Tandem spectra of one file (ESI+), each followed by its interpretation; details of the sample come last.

spec = Spectrum(title="F1", charge_state="1+", precursor_mz=416.2500, peaks=[(89.0599,20,"C4H9O2+"),(99.0442,100,"C5H7O2+"),(101.0597,4,"C5H9O2+"),(117.0547,12,"C5H9O3+"),(133.0860,14),(161.0811,5,"C7H13O4+"),(177.1124,4),(195.1231,11,"C8H19O5+"),(205.1072,8,"C9H17O5+"),(215.1065,3),(239.1491,6,"C10H23O6+ loss of C7H15NO4"),(243.1016,3),(249.1322,5),(261.1118,2),(271.0969,3),(271.1328,3),(289.1063,3),(307.1177,3),(317.1018,7),(317.1391,6),(318.2797,3),(335.1122,8),(335.1502,6),(345.1336,4),(353.1218,5),(363.1056,8),(363.1474,4),(381.1135,9),(381.1617,5),(399.1706,2),(399.2212,2),(416.2466,16,"C17H38NO10+ (precursor)")])
Call: Likely formula C17H34O10 ([M+NH4]+, ion C17H38NO10+). Estimated probability 0.97. Retention time: 3.9 min.

spec = Spectrum(title="F2", charge_state="1+", precursor_mz=328.2335, peaks=[(87.0442,7,"C4H7O2+"),(89.0599,100,"C4H9O2+"),(103.0755,11,"C5H11O2+"),(117.0546,7,"C5H9O3+"),(129.0912,2),(133.0861,37),(147.1017,13,"C7H15O3+ loss of C7H19NO4"),(151.0968,4),(177.1127,16,"C8H17O4+ loss of C6H17NO3"),(191.1276,5),(195.1228,13,"C8H19O5+ loss of C6H15NO2"),(203.1068,3),(235.1543,3),(247.0967,4),(253.1652,12,"C11H25O6+ loss of C3H9NO"),(275.1282,3),(292.2276,5),(293.1380,5),(310.1272,4),(310.2017,3),(311.1121,5),(311.1483,5),(311.2061,31,"C14H31O7+ loss of NH3")])
Call: Likely formula C14H30O7 ([M+NH4]+, ion C14H34NO7+). Likely class: Organooxygen compounds. Estimated probability 0.98. Retention time: 3.9 min.
Ranked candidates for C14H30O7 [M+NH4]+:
  0.10 OCCCOCCOCCOCCOCCOCCCO
  0.05 OCCCOCCCOCCOCCOCCOCCO (in silico)
  0.04 CC(O)COC(C)COCCOCCOCCOCCO (in silico)
  0.81 not listed

spec = Spectrum(title="F3", charge_state="1+", precursor_mz=325.1859, peaks=[(83.0493,3),(85.0650,4),(87.0442,3),(89.0598,17,"C4H9O2+"),(127.0755,100,"C7H11O2+ loss of C7H18O6"),(129.0911,5,"C7H13O2+ loss of C7H16O6"),(133.0860,18),(151.0967,6,"C6H15O4+ loss of C8H14O4"),(157.0862,12,"C8H13O3+ loss of C6H16O5"),(175.0967,3),(219.1225,2),(263.1490,11,"C12H23O6+ loss of C2H6O2"),(307.1746,4,"C14H27O7+ loss of H2O")])
Call: Likely formula C14H28O8 ([M+H]+, ion C14H29O8+). Estimated probability 0.99. Retention time: 3.9 min.

spec = Spectrum(title="F4", charge_state="1+", precursor_mz=400.1600, peaks=[(83.0493,20,"C5H7O+"),(87.0442,31,"C4H7O2+"),(89.0598,52,"C4H9O2+"),(99.0442,29,"C5H7O2+"),(101.0599,29,"C5H9O2+"),(111.0442,32,"C6H7O2+"),(127.0756,21,"C7H11O2+"),(133.0863,42),(141.0547,22,"C7H9O3+"),(143.0705,20,"C7H11O3+"),(175.0970,13,"C8H15O4+"),(213.0910,11,"C14H13O2+ loss of C4H13NO7"),(227.1065,23,"C15H15O2+ loss of C3H11NO7"),(253.1655,11),(255.0997,17),(257.1174,24,"C16H17O3+ loss of C2H9NO6"),(273.1124,29,"C16H17O4+ loss of C2H9NO5"),(275.1281,13,"C16H19O4+ loss of C2H7NO5"),(283.0973,12,"C17H15O4+ loss of CH11NO5"),(291.1235,30,"C16H19O5+ loss of C2H7NO4"),(301.1071,42,"C17H17O5+ loss of CH9NO4"),(301.1440,26),(319.1181,63,"C17H19O6+ loss of CH7NO3"),(319.1544,30),(329.1021,24,"C18H17O6+ loss of H9NO3"),(329.1398,24),(337.1285,45,"C17H21O7+ loss of CH5NO2"),(347.1128,56,"C18H19O7+ loss of 2 H2O + NH3"),(347.1460,49),(365.0840,15),(365.1235,100,"C18H21O8+ loss of H2O + NH3"),(365.1646,55),(382.1504,11,"C18H24NO8+ loss of H2O"),(383.1308,59),(383.1734,24),(400.1602,54,"C18H26NO9+ (precursor)")])
Call: Likely formula C18H22O9 ([M+NH4]+, ion C18H26NO9+). Estimated probability 0.93. Retention time: 3.9 min.

spec = Spectrum(title="F5", charge_state="1+", precursor_mz=310.1500, peaks=[(75.0443,3,"C3H7O2+"),(93.0337,3,"C6H5O+"),(99.0441,1),(111.0443,2),(125.0599,5,"C7H9O2+ loss of C5H15NO6"),(127.0391,3,"C6H7O3+ loss of C6H17NO5"),(135.0442,8,"C8H7O2+ loss of C4H17NO6"),(139.0391,67,"C7H7O3+ loss of C5H17NO5"),(151.0390,5,"C8H7O3+ loss of C4H17NO5"),(153.0546,4,"C8H9O3+ loss of C4H15NO5"),(169.0497,2),(179.0342,4,"C9H7O4+ loss of C3H17NO4"),(183.0653,8,"C9H11O4+ loss of C3H13NO4"),(193.0495,2),(211.0604,5,"C10H11O5+ loss of C2H13NO3"),(243.0866,20,"C11H15O6+ loss of CH9NO2"),(246.1129,2),(250.1302,2),(292.1176,2),(293.1492,8),(310.1508,100,"C12H24NO8+ (precursor)")])
Call: Likely formula C12H20O8 ([M+NH4]+, ion C12H24NO8+). Estimated probability 0.95. Retention time: 3.9 min.

spec = Spectrum(title="F6", charge_state="1+", precursor_mz=430.1700, peaks=[(87.0443,13,"C4H7O2+"),(89.0597,60,"C4H9O2+"),(99.0440,47,"C5H7O2+"),(133.0856,41),(171.1168,13,"C13H15+"),(177.1127,23,"C8H17O4+"),(186.1129,23,"C9H16NO3+"),(213.1271,12,"C15H17O+"),(229.1228,12,"C15H17O2+"),(241.1227,12,"C16H17O2+ loss of C3H11NO8"),(257.1172,26,"C16H17O3+ loss of C3H11NO7"),(259.1342,13,"C16H19O3+ loss of C3H9NO7"),(275.1261,12),(283.1754,21),(285.1124,29,"C17H17O4+ loss of C2H11NO6"),(287.1288,20,"C17H19O4+ loss of C2H9NO6"),(289.1077,23,"C16H17O5+ loss of C3H11NO5"),(303.1221,35),(313.1067,23,"C18H17O5+ loss of CH11NO5"),(313.1424,20),(321.1330,28,"C17H21O6+ loss of C2H7NO4"),(331.1178,48,"C18H19O6+ loss of CH9NO4"),(331.1543,29),(335.1124,23,"C17H19O7+ loss of C2H9NO3"),(349.0908,12),(349.1285,69,"C18H21O7+ loss of CH7NO3"),(349.1643,20),(359.1120,35,"C19H19O7+ loss of H9NO3"),(359.1503,20),(367.1008,20),(367.1387,35,"C18H23O8+ loss of CH5NO2"),(377.1211,63),(377.1616,35),(395.1333,100,"C19H23O9+ loss of H2O + NH3"),(395.1694,14),(413.1391,38)])
Call: Composition C19H28NO10+; not identified further. Estimated probability 1.00. Retention time: 4.0 min.

spec = Spectrum(title="F7", charge_state="1+", precursor_mz=342.2130, peaks=[(83.0494,3),(85.0650,25,"C5H9O+"),(87.0442,23,"C4H7O2+"),(89.0598,44,"C4H9O2+"),(99.0441,12,"C5H7O2+"),(99.0806,3),(103.0754,2),(113.0597,10,"C6H9O2+"),(117.0549,3),(127.0754,44,"C7H11O2+"),(129.0910,34,"C7H13O2+"),(131.0703,3),(133.0860,49),(139.0755,2),(151.0967,2),(157.0861,76,"C8H13O3+ loss of C6H19NO5"),(173.1174,7,"C9H17O3+ loss of C5H15NO5"),(175.0970,4,"C8H15O4+ loss of C6H17NO4"),(201.1122,33),(217.1436,5,"C11H21O4+ loss of C3H11NO4"),(219.1225,8),(245.1384,16,"C12H21O5+ loss of C2H11NO3"),(263.1490,7,"C12H23O6+ loss of C2H9NO2"),(289.1655,4,"C14H25O6+ loss of 2 H2O + NH3"),(307.1173,3),(307.1750,100,"C14H27O7+ loss of H2O + NH3"),(325.1873,6)])
Call: Likely formula C14H28O8 ([M+NH4]+, ion C14H32NO8+). Estimated probability 0.97. Retention time: 4.1 min.
Ranked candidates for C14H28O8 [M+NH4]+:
  0.21 formylmethyl hexaethylene glycol, O=CCOCCOCCOCCOCCOCCOCCO
  0.79 not listed

spec = Spectrum(title="F8", charge_state="1+", precursor_mz=325.1859, peaks=[(83.0494,10,"C5H7O+"),(85.0650,43,"C5H9O+"),(87.0442,48,"C4H7O2+"),(89.0599,73,"C4H9O2+"),(95.0491,7,"C6H7O+"),(99.0442,48,"C5H7O2+"),(99.0807,5,"C6H11O+"),(103.0391,5,"C4H7O3+"),(105.0700,5,"C8H9+"),(109.0650,5,"C7H9O+"),(113.0598,13,"C6H9O2+"),(127.0755,74,"C7H11O2+ loss of C7H18O6"),(129.0911,54,"C7H13O2+ loss of C7H16O6"),(131.0704,7,"C6H11O3+ loss of C8H18O5"),(131.0859,5,"C10H11+ loss of C4H18O8"),(133.0860,81),(135.0805,7,"C9H11O+ loss of C5H18O7"),(139.0753,5,"C8H11O2+ loss of C6H18O6"),(145.1012,5,"C11H13+ loss of C3H16O8"),(157.0862,100,"C8H13O3+ loss of C6H16O5"),(173.0963,6,"C12H13O+ loss of C2H16O7"),(201.0918,5),(201.1119,36),(215.1080,8),(217.1435,6,"C11H21O4+ loss of C3H8O4"),(219.1015,5),(219.1230,6,"C10H19O5+ loss of C4H10O3"),(245.1385,15,"C12H21O5+ loss of C2H8O3"),(261.1138,6),(262.1084,5),(263.1484,7,"C12H23O6+ loss of C2H6O2"),(279.1320,6),(289.1090,5),(307.1230,6),(307.1760,53,"C14H27O7+ loss of H2O"),(308.1138,9)])
Call: Composition C14H29O8+; not identified further. Estimated probability 1.00. Retention time: 4.1 min.

spec = Spectrum(title="F9", charge_state="1+", precursor_mz=372.2598, peaks=[(81.0702,5,"C6H9+"),(87.0442,9,"C4H7O2+"),(89.0599,100,"C4H9O2+"),(99.0806,30,"C6H11O+"),(100.1122,4),(103.0754,3),(107.0705,3),(114.0917,7),(117.0547,13,"C5H9O3+"),(117.0909,4),(131.0704,3),(133.0861,80),(143.1071,5,"C8H15O2+"),(147.1023,3),(151.0964,3),(177.1127,12,"C8H17O4+ loss of C8H21NO4"),(195.1229,3),(221.1392,3),(239.1493,16,"C10H23O6+ loss of C6H15NO2"),(240.1390,3),(242.1750,4,"C13H24NO3+ loss of C3H14O5"),(245.1180,3),(259.2014,5),(263.1286,3),(273.1124,4),(291.1228,6),(297.1917,4,"C13H29O7+ loss of C3H9NO"),(309.1336,5),(310.1798,3),(319.1180,7),(319.1546,3),(337.1279,9),(337.1658,4),(337.2231,6,"C16H33O7+ loss of H2O + NH3"),(355.1402,5),(355.2327,59,"C16H35O8+ loss of NH3")])
Call: Likely formula C16H34O8 ([M+NH4]+, ion C16H38NO8+). Estimated probability 0.96. Retention time: 4.2 min.

spec = Spectrum(title="F10", charge_state="1+", precursor_mz=355.2332, peaks=[(81.0701,13,"C6H9+"),(87.0442,9,"C4H7O2+"),(89.0599,100,"C4H9O2+"),(93.0699,7,"C7H9+"),(95.0492,4,"C6H7O+"),(99.0806,35,"C6H11O+"),(105.0701,7,"C8H9+"),(107.0863,5,"C8H11+"),(109.0648,7,"C7H9O+"),(119.0858,4,"C9H11+"),(121.0653,8,"C8H9O+"),(133.0861,76),(143.1069,7,"C8H15O2+"),(147.0808,10,"C10H11O+"),(159.1172,6,"C12H15+ loss of C4H20O8"),(161.0963,8,"C11H13O+ loss of C5H22O7"),(175.1126,7,"C12H15O+ loss of C4H20O7"),(177.0914,8,"C11H13O2+ loss of C5H22O6"),(177.1123,10,"C8H17O4+ loss of C8H18O4"),(185.0965,8,"C13H13O+ loss of C3H22O7"),(207.1024,6),(213.0910,6),(217.1232,7),(227.1075,7),(229.1225,7),(239.1482,14),(245.1183,8),(273.1128,11),(273.1496,9),(291.1232,14),(301.1097,4),(301.1432,8),(319.1183,11),(323.1625,7),(337.1338,9),(355.2329,14,"C16H35O8+ (precursor)")])
Call: Likely formula C16H34O8 ([M+H]+, ion C16H35O8+). Estimated probability 0.93. Retention time: 4.2 min.

spec = Spectrum(title="F11", charge_state="1+", precursor_mz=369.2125, peaks=[(83.0492,4,"C5H7O+"),(85.0650,6,"C5H9O+"),(87.0442,6,"C4H7O2+"),(89.0599,34,"C4H9O2+"),(103.0755,3),(107.0705,2),(113.0597,4),(127.0755,100,"C7H11O2+"),(129.0910,5,"C7H13O2+"),(133.0860,21),(140.1074,4),(151.0967,10,"C6H15O4+"),(157.0862,20,"C8H13O3+"),(175.0968,6,"C8H15O4+ loss of C8H18O5"),(195.1231,4,"C8H19O5+ loss of C8H14O4"),(201.1124,4),(219.1227,12,"C10H19O5+ loss of C6H14O4"),(259.1337,2),(263.1495,16,"C12H23O6+ loss of C4H10O3"),(287.1287,3),(305.1397,3),(307.1768,4),(333.1345,3),(351.1439,4),(351.2040,3)])
Call: Likely formula C16H32O9 ([M+H]+, ion C16H33O9+). Estimated probability 0.95. Retention time: 4.2 min.

spec = Spectrum(title="F12", charge_state="1+", precursor_mz=446.2965, peaks=[(87.0442,10,"C4H7O2+"),(89.0599,100,"C4H9O2+"),(97.0284,2),(99.0441,2),(103.0755,34,"C5H11O2+"),(107.0704,2),(113.0599,2),(131.0705,4,"C6H11O3+"),(133.0861,77),(147.1017,14,"C7H15O3+"),(175.0973,2),(177.1124,21,"C8H17O4+"),(221.1391,2),(283.1766,3),(301.1428,3),(305.1025,3),(319.1187,3),(327.2012,4,"C14H31O8+ loss of C5H13NO2"),(329.1401,2),(347.1126,3),(347.1489,3),(351.1084,2),(365.1201,5),(365.1611,3),(371.2297,6),(375.1451,3),(383.1316,3),(385.2435,10,"C17H37O9+ loss of C2H7NO"),(393.1181,3),(393.1627,4),(411.1213,4),(429.2683,4)])
Call: Likely formula C19H40O10 ([M+NH4]+, ion C19H44NO10+). Likely class: Organooxygen compounds. Estimated probability 0.97. Retention time: 4.2 min.
Ranked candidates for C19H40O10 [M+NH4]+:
  0.12 nonaethylene glycol monomethyl ether, COCCOCCOCCOCCOCCOCCOCCOCCOCCO
  0.03 CC(O)COCCOCCOCCOCCOCCOCCOCCOCCO
  0.85 not listed

spec = Spectrum(title="F13", charge_state="1+", precursor_mz=386.2390, peaks=[(83.0493,2),(85.0650,3),(87.0442,4),(89.0598,18,"C4H9O2+"),(113.0597,2),(127.0755,100,"C7H11O2+"),(129.0910,4,"C7H13O2+"),(133.0860,17),(157.0862,18,"C8H13O3+"),(175.0967,6,"C8H15O4+"),(177.1124,3),(201.1122,7,"C10H17O4+ loss of C6H19NO5"),(219.1228,3),(245.1384,3),(263.1492,4),(351.2020,27,"C16H31O8+ loss of H2O + NH3"),(369.2124,4,"C16H33O9+ loss of NH3")])
Call: Likely formula C16H32O9 ([M+NH4]+, ion C16H36NO9+). Estimated probability 0.98. Retention time: 4.3 min.

spec = Spectrum(title="F14", charge_state="1+", precursor_mz=430.1700, peaks=[(87.0442,30,"C4H7O2+"),(89.0599,36,"C4H9O2+"),(99.0441,27,"C5H7O2+"),(117.0547,100,"C5H9O3+"),(133.0861,37),(161.0815,18,"C7H13O4+"),(173.0965,15,"C12H13O+"),(189.0920,14,"C12H13O2+"),(203.1072,14,"C13H15O2+"),(219.1022,17,"C13H15O3+"),(231.1025,16,"C14H15O3+ loss of C5H13NO7"),(243.1019,15),(257.1187,23),(261.1129,14,"C15H17O4+ loss of C4H11NO6"),(271.0964,16,"C16H15O4+ loss of C3H13NO6"),(285.1128,18,"C17H17O4+ loss of C2H11NO6"),(287.1275,15,"C17H19O4+ loss of C2H9NO6"),(289.1074,22,"C16H17O5+ loss of C3H11NO5"),(303.1231,29,"C17H19O5+ loss of C2H9NO5"),(313.1433,15),(317.1025,20,"C17H17O6+ loss of C2H11NO4"),(321.1346,21,"C17H21O6+ loss of C2H7NO4"),(331.1177,47,"C18H19O6+ loss of CH9NO4"),(331.1540,22),(335.1123,23,"C17H19O7+ loss of C2H9NO3"),(349.1288,58,"C18H21O7+ loss of CH7NO3"),(349.1662,19),(359.1123,18,"C19H19O7+ loss of H9NO3"),(359.1494,21),(363.1074,17,"C18H19O8+ loss of CH9NO2"),(367.1388,40,"C18H23O8+ loss of CH5NO2"),(377.1191,41),(377.1659,34),(395.1291,57),(395.1721,29),(413.1393,23)])
Call: Likely formula C19H24O10 ([M+NH4]+, ion C19H28NO10+). Estimated probability 0.96. Retention time: 4.3 min.

spec = Spectrum(title="F15", charge_state="1+", precursor_mz=416.2495, peaks=[(81.0701,7,"C6H9+"),(87.0442,9,"C4H7O2+"),(89.0598,100,"C4H9O2+"),(99.0805,33,"C6H11O+"),(117.0547,60,"C5H9O3+"),(117.0910,3),(131.0704,3),(133.0860,64),(143.1068,4,"C8H15O2+"),(161.0811,6,"C7H13O4+"),(177.1123,20,"C8H17O4+"),(195.1228,2),(239.1492,2),(283.1751,11,"C12H27O7+ loss of C5H11NO3"),(381.2485,3),(399.2607,38),(416.2444,2)])
Call: Likely formula C17H34O10 ([M+NH4]+, ion C17H38NO10+). Estimated probability 0.90. Retention time: 4.4 min.
Ranked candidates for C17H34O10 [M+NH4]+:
  0.09 O=C(O)CCOCCOCCOCCOCCOCCOCCOCCO
  0.09 COC(=O)COCCOCCOCCOCCOCCOCCOCCO
  0.82 not listed

spec = Spectrum(title="F16", charge_state="1+", precursor_mz=325.2222, peaks=[(75.0444,91,"C3H7O2+"),(79.0545,3),(81.0702,2),(83.0494,7,"C5H7O+"),(85.0650,7,"C5H9O+"),(87.0445,4,"C4H7O2+"),(89.0598,2),(91.0391,10,"C3H7O3+"),(95.0493,2),(97.0650,30,"C6H9O+"),(99.0806,26,"C6H11O+"),(113.0598,34,"C6H9O2+"),(115.0755,81,"C6H11O2+"),(117.0911,19,"C6H13O2+"),(131.0706,3),(133.0861,100),(145.1012,2),(147.1170,2),(173.1176,37,"C9H17O3+ loss of C6H16O4"),(175.1122,2),(187.1123,2),(191.1077,3),(191.1279,33,"C9H19O4+ loss of C6H14O3"),(201.0914,2),(215.1072,3),(233.1183,3),(249.1696,7,"C12H25O5+ loss of C3H8O2"),(261.1125,2),(267.1805,8,"C12H27O6+ loss of C3H6O"),(279.1227,2),(307.1203,3),(307.2107,3),(308.1499,2),(325.2204,21,"C15H33O7+ (precursor)")])
Call: Likely formula C15H32O7 ([M+H]+, ion C15H33O7+). Estimated probability 0.96. Retention time: 4.4 min.
Ranked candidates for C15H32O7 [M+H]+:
  0.12 CC(O)COCC(COCC(C)OCC(C)O)OCC(C)O
  0.05 CC(O)COC(C)COCC(O)COC(C)COC(C)CO
  0.83 not listed

spec = Spectrum(title="F17", charge_state="1+", precursor_mz=453.3440, peaks=[(96.0808,13,"C6H10N+"),(113.1074,7,"C6H13N2+"),(114.0914,34,"C6H12NO+"),(208.1808,2),(209.1651,41,"C12H21N2O+"),(226.1916,12,"C12H24N3O+"),(227.1756,6,"C12H23N2O2+"),(228.1596,10,"C12H22NO3+"),(321.2646,3),(322.2490,38,"C18H32N3O2+ loss of C6H13NO2"),(339.2753,3,"C18H35N4O2+ loss of C6H10O2"),(340.2597,5,"C18H34N3O3+ loss of C6H11NO"),(435.3334,72,"C24H43N4O3+ loss of H2O"),(453.3440,100,"C24H45N4O4+ (precursor)")])
Call: Composition C24H45N4O4+; not identified further. Likely class: Lactams. Estimated probability 0.99. Retention time: 4.4 min.

spec = Spectrum(title="F18", charge_state="1+", precursor_mz=386.2390, peaks=[(83.0493,5,"C5H7O+"),(85.0649,22,"C5H9O+"),(87.0442,25,"C4H7O2+"),(89.0598,79,"C4H9O2+"),(99.0441,15,"C5H7O2+"),(99.0805,3),(113.0597,13,"C6H9O2+"),(117.0547,3),(117.0910,3),(127.0754,82,"C7H11O2+"),(129.0911,21,"C7H13O2+"),(131.0706,4),(133.0860,99),(139.0756,4),(143.1067,3),(157.0861,89,"C8H13O3+"),(173.1175,8,"C9H17O3+"),(175.0966,11,"C8H15O4+"),(177.1126,6,"C8H17O4+"),(201.1122,48,"C10H17O4+ loss of C6H19NO5"),(217.1432,8),(219.1227,8),(245.1383,27),(263.1493,20),(287.1279,4),(289.1653,4,"C14H25O6+ loss of C2H11NO3"),(305.1382,4),(307.1755,6,"C14H27O7+ loss of C2H9NO2"),(323.1496,3),(333.1331,5),(351.1462,5),(351.2020,100,"C16H31O8+ loss of H2O + NH3"),(355.2332,4),(369.1558,4),(369.2122,9,"C16H33O9+ loss of NH3"),(386.2399,9,"C16H36NO9+ (precursor)")])
Call: Likely formula C16H32O9 ([M+NH4]+, ion C16H36NO9+). Likely class: Organooxygen compounds. Estimated probability 0.96. Retention time: 4.4 min.

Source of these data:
Source given for the study: environmental samples
Acquired on: Q Exactive
Setting: coral reef, Moorea
Material: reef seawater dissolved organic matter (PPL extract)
Extract: solid-phase extraction (PPL)
Title: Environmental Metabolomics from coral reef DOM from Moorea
